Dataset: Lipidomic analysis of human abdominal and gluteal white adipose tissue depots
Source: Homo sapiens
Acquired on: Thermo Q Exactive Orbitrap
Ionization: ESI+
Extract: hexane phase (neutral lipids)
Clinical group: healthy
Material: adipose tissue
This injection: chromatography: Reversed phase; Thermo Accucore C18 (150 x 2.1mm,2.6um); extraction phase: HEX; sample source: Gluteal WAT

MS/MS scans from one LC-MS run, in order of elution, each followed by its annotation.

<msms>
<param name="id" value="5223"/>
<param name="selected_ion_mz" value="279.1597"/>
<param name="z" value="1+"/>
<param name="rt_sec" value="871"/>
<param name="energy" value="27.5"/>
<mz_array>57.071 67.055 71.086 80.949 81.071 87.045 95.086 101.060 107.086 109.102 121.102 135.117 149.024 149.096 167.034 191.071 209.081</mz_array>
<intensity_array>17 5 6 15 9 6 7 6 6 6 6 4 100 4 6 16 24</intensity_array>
<label>"C4H9+" "C5H7+" "C5H11+" "" "C6H9+" "C4H7O2+" "C7H11+" "C5H9O2+" "C8H11+" "C8H13+" "" "" "C8H5O3+" "C10H13O+" "C8H7O4+" "C11H11O3+ loss of C5H12O" "C11H13O4+ loss of C5H10"</label>
</msms>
Ion C16H23O4+, likely [M+H]+ of C16H22O4; structure open.
Ranked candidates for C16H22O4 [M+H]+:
  2-O-pentan-2-yl 1-O-propyl benzene-1,2-dicarboxylate, CCCOC(=O)c1ccccc1C(=O)OC(C)CCC, p=6%
  Dibutyl phthalate, CCCCOC(=O)c1ccccc1C(=O)OCCCC, p=4%
  Diisobutyl phthalate, CC(C)COC(=O)c1ccccc1C(=O)OCC(C)C, p=3%
  other, p=87%

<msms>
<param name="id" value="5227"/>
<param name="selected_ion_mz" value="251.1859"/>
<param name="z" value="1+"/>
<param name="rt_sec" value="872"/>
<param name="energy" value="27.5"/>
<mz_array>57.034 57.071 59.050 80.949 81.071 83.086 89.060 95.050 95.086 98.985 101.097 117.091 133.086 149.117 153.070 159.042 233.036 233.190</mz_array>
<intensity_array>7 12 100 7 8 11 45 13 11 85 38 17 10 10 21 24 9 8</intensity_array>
<label>"C3H5O+" "C4H9+" "C3H7O+" "" "C6H9+" "C6H11+" "C4H9O2+" "C6H7O+" "C7H11+" "" "C6H13O+" "C6H13O2+" "C6H13O3+" "" "" "" "" ""</label>
</msms>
Ion C12H27O5+, likely [M+H]+ of C12H26O5; structure open.

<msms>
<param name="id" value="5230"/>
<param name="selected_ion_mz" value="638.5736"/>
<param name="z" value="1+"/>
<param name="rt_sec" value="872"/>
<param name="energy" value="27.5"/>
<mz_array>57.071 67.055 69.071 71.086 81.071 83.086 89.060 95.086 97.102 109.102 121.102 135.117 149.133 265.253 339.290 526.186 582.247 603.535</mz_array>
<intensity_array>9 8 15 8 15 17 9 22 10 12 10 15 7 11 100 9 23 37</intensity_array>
<label>"C4H9+" "C5H7+" "C5H9+" "C5H11+" "C6H9+" "C6H11+" "" "C7H11+" "C7H13+" "C8H13+" "" "" "" "C18H33O+" "" "" "" "C39H71O4+ loss of H2O + NH3"</label>
</msms>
diacylglycerol; DG 18:1_18:1; C39H72O5; [M+NH4]+. Double-bond positions are not determined.

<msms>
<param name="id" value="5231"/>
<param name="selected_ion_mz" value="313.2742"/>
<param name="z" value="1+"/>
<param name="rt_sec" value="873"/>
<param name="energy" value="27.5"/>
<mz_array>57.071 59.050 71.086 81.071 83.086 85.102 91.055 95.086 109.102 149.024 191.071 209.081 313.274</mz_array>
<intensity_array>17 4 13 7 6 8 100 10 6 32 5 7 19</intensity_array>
<label>"C4H9+" "C3H7O+" "C5H11+" "C6H9+" "C6H11+" "C6H13+" "C7H7+" "C7H11+" "C8H13+" "" "" "" "precursor"</label>
</msms>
Ion formula C19H37O3+; adduct and structure open. Possibly formed in the source.

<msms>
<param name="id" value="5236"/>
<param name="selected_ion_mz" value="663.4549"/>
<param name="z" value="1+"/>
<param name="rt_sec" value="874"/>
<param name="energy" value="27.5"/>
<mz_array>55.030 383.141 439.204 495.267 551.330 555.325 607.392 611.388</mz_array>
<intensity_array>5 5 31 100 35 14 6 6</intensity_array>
<label>"" "" "C26H32O4P+" "C30H40O4P+" "C34H48O4P+" "" "C38H56O4P+ loss of C4H8" ""</label>
</msms>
Neutral formula C42H63O4P ([M+H]+); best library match Tris(2,4-di-tert-butylphenyl)phosphate, SMILES CC(C)(C)c1ccc(OP(=O)(Oc2ccc(C(C)(C)C)cc2C(C)(C)C)Oc2ccc(C(C)(C)C)cc2C(C)(C)C)c(C(C)(C)C)c1. No standard was run, so an isomer is possible.

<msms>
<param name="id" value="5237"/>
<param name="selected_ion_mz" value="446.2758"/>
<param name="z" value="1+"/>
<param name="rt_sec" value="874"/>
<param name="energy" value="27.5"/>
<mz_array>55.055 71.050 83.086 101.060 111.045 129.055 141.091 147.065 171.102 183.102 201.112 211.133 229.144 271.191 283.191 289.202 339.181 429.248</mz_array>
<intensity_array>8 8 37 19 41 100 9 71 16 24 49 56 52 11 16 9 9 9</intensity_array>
<label>"C4H7+" "C4H7O+" "C6H11+" "C5H9O2+" "C6H7O2+" "C6H9O3+" "C8H13O2+" "C6H11O4+" "C9H15O3+" "C10H15O3+" "C10H17O4+" "C12H19O3+" "C12H21O4+" "C15H27O4+" "C16H27O4+" "C15H29O5+" "" ""</label>
</msms>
Ion C22H40NO8+, likely [M+NH4]+ of C22H36O8; structure open.
Ranked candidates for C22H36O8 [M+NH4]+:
  O=C1CCCCC(=O)OCCCCOC(=O)CCCCC(=O)OCCCCCCO1 (in silico), p=9%
  CC1(C)COC(=O)CCCCC(=O)OCC(C)(C)COC(=O)CCCCC(=O)OC1, p=4%
  O=C1CCCCCCC(=O)OCCCCOC(=O)CCCCC(=O)OCCCCO1 (in silico), p=3%
  other, p=84%

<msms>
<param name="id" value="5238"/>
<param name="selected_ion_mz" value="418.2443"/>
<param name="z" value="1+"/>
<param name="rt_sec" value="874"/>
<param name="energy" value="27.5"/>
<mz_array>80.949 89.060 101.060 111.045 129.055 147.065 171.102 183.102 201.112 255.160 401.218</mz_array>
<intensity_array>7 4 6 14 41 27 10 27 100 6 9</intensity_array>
<label>"" "C4H9O2+" "C5H9O2+" "C6H7O2+" "C6H9O3+" "C6H11O4+" "C9H15O3+" "C10H15O3+" "C10H17O4+" "C14H23O4+" "C20H33O8+ loss of NH3"</label>
</msms>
Ion formula C20H36NO8+; adduct and structure open.

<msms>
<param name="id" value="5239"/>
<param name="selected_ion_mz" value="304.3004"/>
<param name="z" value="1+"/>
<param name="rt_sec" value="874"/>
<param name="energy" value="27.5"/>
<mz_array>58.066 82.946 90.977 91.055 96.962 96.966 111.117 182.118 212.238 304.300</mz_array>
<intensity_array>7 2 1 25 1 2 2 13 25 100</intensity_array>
<label>"C3H8N+" "" "" "C7H7+" "" "" "C8H15+" "" "C14H30N+ loss of C7H8" "precursor"</label>
</msms>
Benzododecinium, CCCCCCCCCCCC[N+](C)(C)Cc1ccccc1 or a close isomer (C21H38N, [M]+). Class: Benzene and substituted derivatives.
Ranked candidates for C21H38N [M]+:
  Benzododecinium, CCCCCCCCCCCC[N+](C)(C)Cc1ccccc1, p=99%
  other, p=1%

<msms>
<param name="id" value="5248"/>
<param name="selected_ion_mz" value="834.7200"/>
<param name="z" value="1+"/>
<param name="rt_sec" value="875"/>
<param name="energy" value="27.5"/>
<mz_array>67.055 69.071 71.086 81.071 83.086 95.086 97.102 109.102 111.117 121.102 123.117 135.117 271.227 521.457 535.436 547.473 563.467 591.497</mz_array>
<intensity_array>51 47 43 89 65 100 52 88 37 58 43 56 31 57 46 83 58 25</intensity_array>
<label>"C5H7+" "C5H9+" "C5H11+" "C6H9+" "C6H11+" "C7H11+" "C7H13+" "C8H13+" "C8H15+" "" "" "" "C16H31O3+" "C33H61O4+" "" "C35H63O4+" "" ""</label>
</msms>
Ion formula C51H96NO7+; adduct and structure open. Class: Glycerolipids.

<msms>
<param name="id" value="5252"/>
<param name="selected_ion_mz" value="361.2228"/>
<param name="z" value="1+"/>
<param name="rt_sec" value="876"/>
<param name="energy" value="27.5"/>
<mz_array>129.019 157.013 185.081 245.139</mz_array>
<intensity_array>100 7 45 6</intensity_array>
<label>"C5H5O4+" "C6H5O5+" "C9H13O4+" ""</label>
</msms>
Tributyl citrate, C18H32O7, [M+H]+, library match (level 2). SMILES CCCCOC(=O)CC(O)(CC(=O)OCCCC)C(=O)OCCCC A positional isomer or stereoisomer could give the same spectrum.

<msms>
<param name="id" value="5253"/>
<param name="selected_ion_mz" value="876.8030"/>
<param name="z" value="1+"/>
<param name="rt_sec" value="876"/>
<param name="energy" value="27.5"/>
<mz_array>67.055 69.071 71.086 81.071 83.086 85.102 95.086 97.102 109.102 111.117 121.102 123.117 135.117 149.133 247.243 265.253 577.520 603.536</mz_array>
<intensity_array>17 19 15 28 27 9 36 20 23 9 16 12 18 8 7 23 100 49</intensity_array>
<label>"C5H7+" "C5H9+" "C5H11+" "C6H9+" "C6H11+" "C6H13+" "C7H11+" "C7H13+" "C8H13+" "C8H15+" "" "" "" "" "C18H31+" "C18H33O+" "C37H69O4+" "C39H71O4+"</label>
</msms>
[M+NH4]+ of TG 52:2, C55H102O6 (rule-based lipid annotation). Only the total of carbons and double bonds is known.

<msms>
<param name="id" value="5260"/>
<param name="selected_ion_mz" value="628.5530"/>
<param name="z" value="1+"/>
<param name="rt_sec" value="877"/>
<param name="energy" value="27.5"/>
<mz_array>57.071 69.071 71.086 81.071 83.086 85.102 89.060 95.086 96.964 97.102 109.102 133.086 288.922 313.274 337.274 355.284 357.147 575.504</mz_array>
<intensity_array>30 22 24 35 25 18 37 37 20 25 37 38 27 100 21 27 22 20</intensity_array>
<label>"C4H9+" "C5H9+" "C5H11+" "C6H9+" "C6H11+" "C6H13+" "" "C7H11+" "" "C7H13+" "C8H13+" "" "" "C19H37O3+" "" "" "" ""</label>
</msms>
triacylglycerol; TG 34:0; C37H70O6; [M+NH4]+. Sum composition; the individual chains are not resolved.
